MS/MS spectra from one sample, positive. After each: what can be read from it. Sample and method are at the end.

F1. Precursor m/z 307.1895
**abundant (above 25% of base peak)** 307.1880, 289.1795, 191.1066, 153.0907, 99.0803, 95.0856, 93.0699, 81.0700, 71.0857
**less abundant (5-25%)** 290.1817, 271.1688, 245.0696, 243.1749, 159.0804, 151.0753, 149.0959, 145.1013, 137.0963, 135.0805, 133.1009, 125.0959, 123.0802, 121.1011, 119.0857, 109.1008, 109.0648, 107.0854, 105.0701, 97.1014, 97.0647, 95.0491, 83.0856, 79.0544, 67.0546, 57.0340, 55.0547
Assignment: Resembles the [M+H-2H2O]+ spectrum of FA 18:2;O3 (m/z 293.2111); the precursor differs by +O -H2. Ion formula C18H27O4+. Treat the relationship as a lead only. Retention time: 4.5 min.
Annotated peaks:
  307.1880: precursor
  289.1795: C18H25O3+ (H2O lost)
  271.1688: C18H23O2+ (2 H2O lost)
  243.1749: C17H23O+ (CH2O2 + H2O lost)
  159.0804: C11H11O+
  151.0753: C9H11O2+
  149.0959: C10H13O+
  145.1013: C11H13+
  137.0963: C9H13O+
  135.0805: C9H11O+
  133.1009: C10H13+
  125.0959: C8H13O+
  123.0802: C8H11O+
  121.1011: C9H13+
  119.0857: C9H11+
  109.1008: C8H13+
  109.0648: C7H9O+
  107.0854: C8H11+
  105.0701: C8H9+
  97.1014: C7H13+
  97.0647: C6H9O+
  95.0856: C7H11+
  95.0491: C6H7O+
  93.0699: C7H9+
  83.0856: C6H11+
  81.0700: C6H9+
  79.0544: C6H7+
  67.0546: C5H7+
  55.0547: C4H7+

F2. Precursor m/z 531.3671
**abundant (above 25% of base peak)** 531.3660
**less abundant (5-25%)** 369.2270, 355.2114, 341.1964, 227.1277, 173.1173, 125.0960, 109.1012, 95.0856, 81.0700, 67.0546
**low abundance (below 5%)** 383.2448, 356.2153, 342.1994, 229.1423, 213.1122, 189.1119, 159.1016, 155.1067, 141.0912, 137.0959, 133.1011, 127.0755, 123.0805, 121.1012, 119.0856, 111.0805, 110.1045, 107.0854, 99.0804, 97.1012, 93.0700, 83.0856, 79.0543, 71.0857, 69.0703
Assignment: Ion formula probably C32H51O6+. This ion alone may not settle the call. Retention time: 5.1 min.
Annotated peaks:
  531.3660: precursor
  383.2448: C21H35O6+
  369.2270: C20H33O6+
  355.2114: C19H31O6+
  341.1964: C18H29O6+
  229.1423: C12H21O4+
  227.1277: C12H19O4+
  213.1122: C11H17O4+
  189.1119: C9H17O4+
  173.1173: C9H17O3+
  159.1016: C8H15O3+
  155.1067: C9H15O2+
  141.0912: C8H13O2+
  137.0959: C9H13O+
  133.1011: C10H13+
  127.0755: C7H11O2+
  125.0960: C8H13O+
  123.0805: C8H11O+
  121.1012: C9H13+
  119.0856: C9H11+
  111.0805: C7H11O+
  109.1012: C8H13+
  107.0854: C8H11+
  99.0804: C6H11O+
  97.1012: C7H13+
  95.0856: C7H11+
  93.0700: C7H9+
  83.0856: C6H11+
  81.0700: C6H9+
  79.0543: C6H7+
  71.0857: C5H11+
  69.0703: C5H9+
  67.0546: C5H7+

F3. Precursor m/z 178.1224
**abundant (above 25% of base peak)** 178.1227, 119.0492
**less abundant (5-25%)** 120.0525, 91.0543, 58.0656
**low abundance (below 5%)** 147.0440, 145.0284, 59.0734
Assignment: The ion is C11H16NO+. Retention time: 4.8 min.
Annotated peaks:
  178.1227: precursor
  119.0492: C8H7O+ (C3H9N lost)
  91.0543: C7H7+ (C4H9NO lost)
  58.0656: C3H8N+
Chance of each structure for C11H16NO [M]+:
  (3-formylphenyl)methyl-trimethylazanium, C[N+](C)(C)Cc1cccc(C=O)c1 (0.34)
  (2-formylphenyl)methyl-trimethylazanium, C[N+](C)(C)Cc1ccccc1C=O (0.27)
  trimethyl(phenacyl)azanium, C[N+](C)(C)CC(=O)c1ccccc1 (0.16)
  (4-formylphenyl)methyl-trimethylazanium, C[N+](C)(C)Cc1ccc(C=O)cc1 (0.04)
  none of these (0.19)

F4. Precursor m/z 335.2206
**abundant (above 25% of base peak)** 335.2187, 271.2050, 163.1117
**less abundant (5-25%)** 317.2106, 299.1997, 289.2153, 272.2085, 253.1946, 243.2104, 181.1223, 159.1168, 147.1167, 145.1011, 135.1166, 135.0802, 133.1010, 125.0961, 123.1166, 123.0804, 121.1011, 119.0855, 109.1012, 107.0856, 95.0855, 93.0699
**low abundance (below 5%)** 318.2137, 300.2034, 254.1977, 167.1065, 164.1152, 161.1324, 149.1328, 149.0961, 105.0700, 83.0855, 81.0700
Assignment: Level 3: C20H30O4 | [M+H]+ | C12(C)CCCC(C)(C(=O)O)C1CCC1(CC(C)(C=C)CC1O)C2=O or isomer. Retention time: 4.5 min.
Annotated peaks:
  335.2187: precursor
  317.2106: C20H29O3+ (H2O lost)
  299.1997: C20H27O2+ (2 H2O lost)
  289.2153: C19H29O2+ (CH2O2 lost)
  271.2050: C19H27O+ (CH2O2 + H2O lost)
  253.1946: C19H25+ (CH6O4 lost)
  243.2104: C18H27+ (C2H4O4 lost)
  167.1065: C10H15O2+
  163.1117: C11H15O+
  161.1324: C12H17+
  159.1168: C12H15+
  149.1328: C11H17+
  147.1167: C11H15+
  145.1011: C11H13+
  135.1166: C10H15+
  133.1010: C10H13+
  125.0961: C8H13O+
  123.1166: C9H15+
  123.0804: C8H11O+
  121.1011: C9H13+
  119.0855: C9H11+
  109.1012: C8H13+
  107.0856: C8H11+
  105.0700: C8H9+

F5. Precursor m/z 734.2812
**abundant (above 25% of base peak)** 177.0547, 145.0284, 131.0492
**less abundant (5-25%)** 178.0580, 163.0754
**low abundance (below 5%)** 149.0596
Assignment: No confident match or formula. Retention time: 4.8 min.

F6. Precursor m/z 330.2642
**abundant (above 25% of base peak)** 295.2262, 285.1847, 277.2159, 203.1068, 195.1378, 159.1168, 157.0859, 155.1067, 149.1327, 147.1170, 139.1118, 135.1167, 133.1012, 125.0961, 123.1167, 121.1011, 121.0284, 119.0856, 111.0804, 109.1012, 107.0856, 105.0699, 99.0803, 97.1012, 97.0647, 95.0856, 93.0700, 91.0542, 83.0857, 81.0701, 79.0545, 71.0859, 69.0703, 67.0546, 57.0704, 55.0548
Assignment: Likely formula C18H32O4 ([M+NH4]+, ion C18H36NO4+). Retention time: 4.8 min.
Annotated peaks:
  295.2262: C18H31O3+ (H2O + NH3 lost)
  277.2159: C18H29O2+ (2 H2O + NH3 lost)
  159.1168: C12H15+
  157.0859: C8H13O3+
  155.1067: C9H15O2+
  149.1327: C11H17+
  147.1170: C11H15+
  139.1118: C9H15O+
  135.1167: C10H15+
  133.1012: C10H13+
  125.0961: C8H13O+
  123.1167: C9H15+
  121.1011: C9H13+
  121.0284: C7H5O2+
  119.0856: C9H11+
  111.0804: C7H11O+
  109.1012: C8H13+
  107.0856: C8H11+
  105.0699: C8H9+
  99.0803: C6H11O+
  97.1012: C7H13+
  97.0647: C6H9O+
  95.0856: C7H11+
  93.0700: C7H9+
  91.0542: C7H7+
  83.0857: C6H11+
  81.0701: C6H9+
  79.0545: C6H7+
  71.0859: C5H11+
  69.0703: C5H9+
  67.0546: C5H7+
  57.0704: C4H9+
  55.0548: C4H7+

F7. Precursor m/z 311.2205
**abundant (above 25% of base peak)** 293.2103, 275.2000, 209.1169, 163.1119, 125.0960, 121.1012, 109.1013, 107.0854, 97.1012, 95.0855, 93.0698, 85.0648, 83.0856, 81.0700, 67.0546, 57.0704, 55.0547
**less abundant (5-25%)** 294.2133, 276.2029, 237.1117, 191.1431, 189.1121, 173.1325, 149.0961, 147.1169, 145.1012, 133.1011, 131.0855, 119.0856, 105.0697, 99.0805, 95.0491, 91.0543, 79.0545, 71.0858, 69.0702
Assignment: The ion is C18H31O4+. Retention time: 4.5 min.
Annotated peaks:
  293.2103: C18H29O3+ (H2O lost)
  275.2000: C18H27O2+ (2 H2O lost)
  209.1169: C12H17O3+
  191.1431: C13H19O+
  189.1121: C9H17O4+
  163.1119: C11H15O+
  149.0961: C10H13O+
  147.1169: C11H15+
  145.1012: C11H13+
  133.1011: C10H13+
  131.0855: C10H11+
  125.0960: C8H13O+
  121.1012: C9H13+
  119.0856: C9H11+
  109.1013: C8H13+
  107.0854: C8H11+
  105.0697: C8H9+
  99.0805: C6H11O+
  97.1012: C7H13+
  95.0855: C7H11+
  95.0491: C6H7O+
  93.0698: C7H9+
  91.0543: C7H7+
  85.0648: C5H9O+
  83.0856: C6H11+
  81.0700: C6H9+
  79.0545: C6H7+
  71.0858: C5H11+
  69.0702: C5H9+
  67.0546: C5H7+
  57.0704: C4H9+
  55.0547: C4H7+

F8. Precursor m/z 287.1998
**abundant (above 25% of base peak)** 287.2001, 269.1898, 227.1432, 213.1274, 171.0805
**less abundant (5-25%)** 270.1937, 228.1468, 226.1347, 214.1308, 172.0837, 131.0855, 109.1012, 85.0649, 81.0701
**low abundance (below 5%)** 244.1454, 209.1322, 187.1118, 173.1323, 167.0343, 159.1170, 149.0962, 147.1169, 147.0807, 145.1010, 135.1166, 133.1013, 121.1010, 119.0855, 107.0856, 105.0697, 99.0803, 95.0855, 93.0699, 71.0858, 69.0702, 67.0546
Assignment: The ion is C19H27O2+. Retention time: 4.9 min.
Annotated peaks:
  287.2001: precursor
  269.1898: C19H25O+ (H2O lost)
  227.1432: C16H19O+ (C3H8O lost)
  213.1274: C15H17O+ (C4H10O lost)
  209.1322: C16H17+ (C3H10O2 lost)
  187.1118: C13H15O+
  171.0805: C12H11O+
  149.0962: C10H13O+
  133.1013: C10H13+
  131.0855: C10H11+
  121.1010: C9H13+
  109.1012: C8H13+
  107.0856: C8H11+
  95.0855: C7H11+
  93.0699: C7H9+
  85.0649: C5H9O+
  81.0701: C6H9+
  69.0702: C5H9+

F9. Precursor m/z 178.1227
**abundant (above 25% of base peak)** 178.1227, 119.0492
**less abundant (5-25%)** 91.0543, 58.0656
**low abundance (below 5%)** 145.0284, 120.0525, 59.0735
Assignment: The ion is C11H16NO+. Retention time: 5.0 min.
Annotated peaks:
  178.1227: precursor
  119.0492: C8H7O+ (C3H9N lost)
  91.0543: C7H7+ (C4H9NO lost)
  58.0656: C3H8N+
Chance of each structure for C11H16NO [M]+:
  (3-formylphenyl)methyl-trimethylazanium, C[N+](C)(C)Cc1cccc(C=O)c1 (0.34)
  (2-formylphenyl)methyl-trimethylazanium, C[N+](C)(C)Cc1ccccc1C=O (0.27)
  trimethyl(phenacyl)azanium, C[N+](C)(C)CC(=O)c1ccccc1 (0.16)
  (4-formylphenyl)methyl-trimethylazanium, C[N+](C)(C)Cc1ccc(C=O)cc1 (0.04)
  none of these (0.19)

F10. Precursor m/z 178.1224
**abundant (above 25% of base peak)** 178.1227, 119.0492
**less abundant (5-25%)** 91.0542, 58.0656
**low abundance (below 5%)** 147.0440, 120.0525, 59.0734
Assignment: The ion is C11H16NO+. Retention time: 4.6 min.
Annotated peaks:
  178.1227: precursor
  119.0492: C8H7O+ (C3H9N lost)
  91.0542: C7H7+ (C4H9NO lost)
  58.0656: C3H8N+
Chance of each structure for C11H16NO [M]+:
  (3-formylphenyl)methyl-trimethylazanium, C[N+](C)(C)Cc1cccc(C=O)c1 (0.34)
  (2-formylphenyl)methyl-trimethylazanium, C[N+](C)(C)Cc1ccccc1C=O (0.27)
  trimethyl(phenacyl)azanium, C[N+](C)(C)CC(=O)c1ccccc1 (0.16)
  (4-formylphenyl)methyl-trimethylazanium, C[N+](C)(C)Cc1ccc(C=O)cc1 (0.04)
  none of these (0.19)

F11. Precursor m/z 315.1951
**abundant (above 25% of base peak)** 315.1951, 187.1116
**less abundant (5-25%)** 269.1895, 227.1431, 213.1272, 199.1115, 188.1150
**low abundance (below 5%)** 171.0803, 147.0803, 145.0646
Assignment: C20H26O3, seen as [M+H]+. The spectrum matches 1,4a-dimethyl-9-oxo-7-propan-2-yl-3,4,10,10a-tetrahydro-2H-phenanthrene-1-carboxylic acid, CC(C)c1ccc2c(c1)C(=O)CC1C(C)(C(=O)O)CCCC21C (MSI level 2). Retention time: 5.1 min.
Annotated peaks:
  315.1951: precursor
  269.1895: C19H25O+ (CH2O2 lost)
  227.1431: C16H19O+ (C4H8O2 lost)
  213.1272: C15H17O+
  199.1115: C14H15O+
  187.1116: C13H15O+
  171.0803: C12H11O+
  147.0803: C10H11O+
  145.0646: C10H9O+

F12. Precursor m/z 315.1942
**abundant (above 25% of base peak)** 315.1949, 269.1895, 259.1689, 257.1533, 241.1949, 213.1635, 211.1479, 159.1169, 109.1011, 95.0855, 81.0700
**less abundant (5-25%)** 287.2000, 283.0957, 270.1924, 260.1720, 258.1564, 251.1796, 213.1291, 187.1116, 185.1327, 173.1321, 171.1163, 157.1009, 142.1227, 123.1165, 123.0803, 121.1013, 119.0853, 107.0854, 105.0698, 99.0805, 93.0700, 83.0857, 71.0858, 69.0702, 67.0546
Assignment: The ion is C20H27O3+. Retention time: 4.4 min.
Annotated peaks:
  315.1949: precursor
  287.2000: C19H27O2+ (CO lost)
  269.1895: C19H25O+ (CH2O2 lost)
  259.1689: C17H23O2+ (C3H4O lost)
  257.1533: C17H21O2+ (C3H6O lost)
  251.1796: C19H23+ (CH2O2 + H2O lost)
  241.1949: C18H25+ (C2H2O3 lost)
  213.1635: C16H21+
  211.1479: C16H19+
  187.1116: C13H15O+
  185.1327: C14H17+
  173.1321: C13H17+
  171.1163: C13H15+
  159.1169: C12H15+
  157.1009: C12H13+
  123.1165: C9H15+
  123.0803: C8H11O+
  121.1013: C9H13+
  119.0853: C9H11+
  109.1011: C8H13+
  107.0854: C8H11+
  105.0698: C8H9+
  99.0805: C6H11O+
  95.0855: C7H11+
  93.0700: C7H9+
  83.0857: C6H11+
  81.0700: C6H9+
  71.0858: C5H11+
  69.0702: C5H9+
  67.0546: C5H7+

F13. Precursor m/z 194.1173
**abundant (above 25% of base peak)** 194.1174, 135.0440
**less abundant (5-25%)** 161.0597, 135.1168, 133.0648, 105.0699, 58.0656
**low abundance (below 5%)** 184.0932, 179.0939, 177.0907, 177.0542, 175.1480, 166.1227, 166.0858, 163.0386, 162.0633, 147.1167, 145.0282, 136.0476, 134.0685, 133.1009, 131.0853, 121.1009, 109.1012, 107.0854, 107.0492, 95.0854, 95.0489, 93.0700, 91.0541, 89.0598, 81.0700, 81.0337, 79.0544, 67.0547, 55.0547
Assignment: The ion is C11H16NO2+. Retention time: 4.6 min.
Annotated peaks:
  194.1174: precursor
  177.0907: C11H13O2+ (NH3 lost)
  166.1227: C10H16NO+ (CO lost)
  166.0858: C9H12NO2+ (C2H4 lost)
  135.1168: C10H15+ (CHNO2 lost)
  135.0440: C8H7O2+ (C3H9N lost)
  133.1009: C10H13+ (CH3NO2 lost)
  133.0648: C9H9O+ (C2H7NO lost)
  131.0853: C10H11+ (CH5NO2 lost)
  121.1009: C9H13+ (C2H3NO2 lost)
  109.1012: C8H13+ (C3H3NO2 lost)
  107.0854: C8H11+ (C3H5NO2 lost)
  107.0492: C7H7O+ (C4H9NO lost)
  105.0699: C8H9+ (C3H7NO2 lost)
  95.0854: C7H11+ (C4H5NO2 lost)
  95.0489: C6H7O+ (C5H9NO lost)
  93.0700: C7H9+
  91.0541: C7H7+
  81.0700: C6H9+
  81.0337: C5H5O+
  79.0544: C6H7+
  67.0547: C5H7+
  58.0656: C3H8N+
  55.0547: C4H7+

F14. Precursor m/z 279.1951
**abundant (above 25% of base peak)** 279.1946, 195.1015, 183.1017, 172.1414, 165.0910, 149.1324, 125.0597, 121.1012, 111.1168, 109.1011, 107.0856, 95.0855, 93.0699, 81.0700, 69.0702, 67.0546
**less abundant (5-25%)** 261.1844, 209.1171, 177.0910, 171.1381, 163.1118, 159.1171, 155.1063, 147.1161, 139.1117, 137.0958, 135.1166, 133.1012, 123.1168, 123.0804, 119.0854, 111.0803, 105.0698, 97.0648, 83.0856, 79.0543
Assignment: The ion is C17H27O3+. Retention time: 4.5 min.
Annotated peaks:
  279.1946: precursor
  261.1844: C17H25O2+ (H2O lost)
  209.1171: C12H17O3+ (C5H10 lost)
  195.1015: C11H15O3+ (C6H12 lost)
  183.1017: C10H15O3+ (C7H12 lost)
  177.0910: C11H13O2+
  171.1381: C10H19O2+
  165.0910: C10H13O2+
  163.1118: C11H15O+
  159.1171: C12H15+
  155.1063: C9H15O2+
  149.1324: C11H17+
  147.1161: C11H15+
  139.1117: C9H15O+
  137.0958: C9H13O+
  135.1166: C10H15+
  133.1012: C10H13+
  125.0597: C7H9O2+
  123.1168: C9H15+
  123.0804: C8H11O+
  121.1012: C9H13+
  119.0854: C9H11+
  111.1168: C8H15+
  111.0803: C7H11O+
  109.1011: C8H13+
  107.0856: C8H11+
  105.0698: C8H9+
  97.0648: C6H9O+
  95.0855: C7H11+
  93.0699: C7H9+
  83.0856: C6H11+
  81.0700: C6H9+
  79.0543: C6H7+
  69.0702: C5H9+
  67.0546: C5H7+

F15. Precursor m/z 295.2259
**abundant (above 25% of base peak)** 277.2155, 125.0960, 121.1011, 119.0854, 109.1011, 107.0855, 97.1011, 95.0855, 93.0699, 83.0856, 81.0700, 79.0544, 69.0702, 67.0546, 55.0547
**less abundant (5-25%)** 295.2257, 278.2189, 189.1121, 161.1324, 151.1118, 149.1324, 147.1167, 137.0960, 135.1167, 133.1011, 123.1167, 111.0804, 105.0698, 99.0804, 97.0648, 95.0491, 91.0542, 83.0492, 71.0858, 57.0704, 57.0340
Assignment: The ion is C18H31O3+. Retention time: 4.8 min.
Annotated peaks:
  295.2257: precursor
  277.2155: C18H29O2+ (H2O lost)
  161.1324: C12H17+
  151.1118: C10H15O+
  149.1324: C11H17+
  147.1167: C11H15+
  137.0960: C9H13O+
  135.1167: C10H15+
  133.1011: C10H13+
  125.0960: C8H13O+
  123.1167: C9H15+
  121.1011: C9H13+
  119.0854: C9H11+
  111.0804: C7H11O+
  109.1011: C8H13+
  107.0855: C8H11+
  105.0698: C8H9+
  99.0804: C6H11O+
  97.1011: C7H13+
  97.0648: C6H9O+
  95.0855: C7H11+
  95.0491: C6H7O+
  93.0699: C7H9+
  91.0542: C7H7+
  83.0856: C6H11+
  83.0492: C5H7O+
  81.0700: C6H9+
  79.0544: C6H7+
  71.0858: C5H11+
  69.0702: C5H9+
  67.0546: C5H7+
  57.0704: C4H9+
  57.0340: C3H5O+
  55.0547: C4H7+

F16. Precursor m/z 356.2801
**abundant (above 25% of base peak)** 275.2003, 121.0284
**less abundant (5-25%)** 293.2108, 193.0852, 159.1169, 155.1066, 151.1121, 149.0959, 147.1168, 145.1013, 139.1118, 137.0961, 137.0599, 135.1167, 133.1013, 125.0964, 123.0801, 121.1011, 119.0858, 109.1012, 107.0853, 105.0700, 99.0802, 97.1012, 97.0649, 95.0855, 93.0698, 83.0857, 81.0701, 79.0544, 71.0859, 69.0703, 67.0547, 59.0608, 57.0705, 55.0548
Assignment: Likely formula C20H34O4 ([M+NH4]+, ion C20H38NO4+). Retention time: 4.6 min.
Annotated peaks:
  293.2108: C18H29O3+ (C2H9NO lost)
  275.2003: C18H27O2+ (C2H11NO2 lost)
  193.0852: C11H13O3+
  159.1169: C12H15+
  155.1066: C9H15O2+
  151.1121: C10H15O+
  149.0959: C10H13O+
  147.1168: C11H15+
  145.1013: C11H13+
  139.1118: C9H15O+
  137.0961: C9H13O+
  137.0599: C8H9O2+
  135.1167: C10H15+
  133.1013: C10H13+
  125.0964: C8H13O+
  123.0801: C8H11O+
  121.1011: C9H13+
  121.0284: C7H5O2+
  119.0858: C9H11+
  109.1012: C8H13+
  107.0853: C8H11+
  105.0700: C8H9+
  99.0802: C6H11O+
  97.1012: C7H13+
  97.0649: C6H9O+
  95.0855: C7H11+
  93.0698: C7H9+
  83.0857: C6H11+
  81.0701: C6H9+
  79.0544: C6H7+
  71.0859: C5H11+
  69.0703: C5H9+
  67.0547: C5H7+
  57.0705: C4H9+
  55.0548: C4H7+

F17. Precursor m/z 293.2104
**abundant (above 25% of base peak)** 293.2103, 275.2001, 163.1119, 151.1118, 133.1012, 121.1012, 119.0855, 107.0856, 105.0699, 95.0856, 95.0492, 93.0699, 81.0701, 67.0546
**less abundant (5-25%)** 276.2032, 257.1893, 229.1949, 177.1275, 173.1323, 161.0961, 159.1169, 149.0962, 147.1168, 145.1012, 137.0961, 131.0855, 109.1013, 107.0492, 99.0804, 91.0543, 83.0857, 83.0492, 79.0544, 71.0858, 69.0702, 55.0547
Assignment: The ion is C18H29O3+. Likely class: Fatty Acyls. Retention time: 4.6 min.
Annotated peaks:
  293.2103: precursor
  275.2001: C18H27O2+ (H2O lost)
  257.1893: C18H25O+ (2 H2O lost)
  229.1949: C17H25+ (CH2O2 + H2O lost)
  177.1275: C12H17O+
  173.1323: C13H17+
  163.1119: C11H15O+
  161.0961: C11H13O+
  159.1169: C12H15+
  151.1118: C10H15O+
  149.0962: C10H13O+
  147.1168: C11H15+
  145.1012: C11H13+
  137.0961: C9H13O+
  133.1012: C10H13+
  131.0855: C10H11+
  121.1012: C9H13+
  119.0855: C9H11+
  109.1013: C8H13+
  107.0856: C8H11+
  107.0492: C7H7O+
  105.0699: C8H9+
  99.0804: C6H11O+
  95.0856: C7H11+
  95.0492: C6H7O+
  93.0699: C7H9+
  91.0543: C7H7+
  83.0857: C6H11+
  83.0492: C5H7O+
  81.0701: C6H9+
  79.0544: C6H7+
  71.0858: C5H11+
  69.0702: C5H9+
  67.0546: C5H7+
  55.0547: C4H7+

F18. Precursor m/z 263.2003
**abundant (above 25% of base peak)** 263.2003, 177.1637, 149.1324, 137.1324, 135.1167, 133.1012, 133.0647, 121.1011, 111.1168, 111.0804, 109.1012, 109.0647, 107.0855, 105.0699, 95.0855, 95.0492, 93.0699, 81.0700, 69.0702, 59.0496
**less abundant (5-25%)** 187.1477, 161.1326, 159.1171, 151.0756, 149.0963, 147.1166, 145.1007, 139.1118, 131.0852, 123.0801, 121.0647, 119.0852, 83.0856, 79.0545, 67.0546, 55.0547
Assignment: The ion is C17H27O2+. Retention time: 4.5 min.
Annotated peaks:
  263.2003: precursor
  187.1477: C14H19+ (C3H8O2 lost)
  177.1637: C13H21+ (C4H6O2 lost)
  161.1326: C12H17+
  159.1171: C12H15+
  151.0756: C9H11O2+
  149.1324: C11H17+
  149.0963: C10H13O+
  147.1166: C11H15+
  145.1007: C11H13+
  139.1118: C9H15O+
  137.1324: C10H17+
  135.1167: C10H15+
  133.1012: C10H13+
  133.0647: C9H9O+
  131.0852: C10H11+
  123.0801: C8H11O+
  121.1011: C9H13+
  121.0647: C8H9O+
  119.0852: C9H11+
  111.1168: C8H15+
  111.0804: C7H11O+
  109.1012: C8H13+
  109.0647: C7H9O+
  107.0855: C8H11+
  105.0699: C8H9+
  95.0855: C7H11+
  95.0492: C6H7O+
  93.0699: C7H9+
  83.0856: C6H11+
  81.0700: C6H9+
  79.0545: C6H7+
  69.0702: C5H9+
  67.0546: C5H7+
  59.0496: C3H7O+
  55.0547: C4H7+

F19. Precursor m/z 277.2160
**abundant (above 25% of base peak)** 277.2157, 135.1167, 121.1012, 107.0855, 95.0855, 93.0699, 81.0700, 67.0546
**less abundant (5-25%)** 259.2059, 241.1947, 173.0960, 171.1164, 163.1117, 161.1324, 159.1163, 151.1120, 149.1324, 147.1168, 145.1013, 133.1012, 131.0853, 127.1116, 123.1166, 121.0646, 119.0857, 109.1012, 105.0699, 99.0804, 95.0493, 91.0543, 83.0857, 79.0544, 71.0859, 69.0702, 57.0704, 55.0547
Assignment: The ion is C18H29O2+. Retention time: 4.7 min.
Annotated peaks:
  277.2157: precursor
  259.2059: C18H27O+ (H2O lost)
  241.1947: C18H25+ (2 H2O lost)
  163.1117: C11H15O+
  161.1324: C12H17+
  159.1163: C12H15+
  151.1120: C10H15O+
  149.1324: C11H17+
  147.1168: C11H15+
  145.1013: C11H13+
  135.1167: C10H15+
  133.1012: C10H13+
  131.0853: C10H11+
  127.1116: C8H15O+
  123.1166: C9H15+
  121.1012: C9H13+
  121.0646: C8H9O+
  119.0857: C9H11+
  109.1012: C8H13+
  107.0855: C8H11+
  105.0699: C8H9+
  99.0804: C6H11O+
  95.0855: C7H11+
  95.0493: C6H7O+
  93.0699: C7H9+
  91.0543: C7H7+
  83.0857: C6H11+
  81.0700: C6H9+
  79.0544: C6H7+
  71.0859: C5H11+
  69.0702: C5H9+
  67.0546: C5H7+
  57.0704: C4H9+
  55.0547: C4H7+

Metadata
Organism or sample type: Mus musculus
Instrument: Q Exactive
Study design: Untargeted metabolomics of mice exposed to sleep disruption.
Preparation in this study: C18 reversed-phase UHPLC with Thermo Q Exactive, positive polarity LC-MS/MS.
Treatment: sleep disruption (group not specified)
Strain: C57BL/6N
Method: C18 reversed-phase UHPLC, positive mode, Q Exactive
Title: ONR MouseStudy
Tags: Sleep disruption
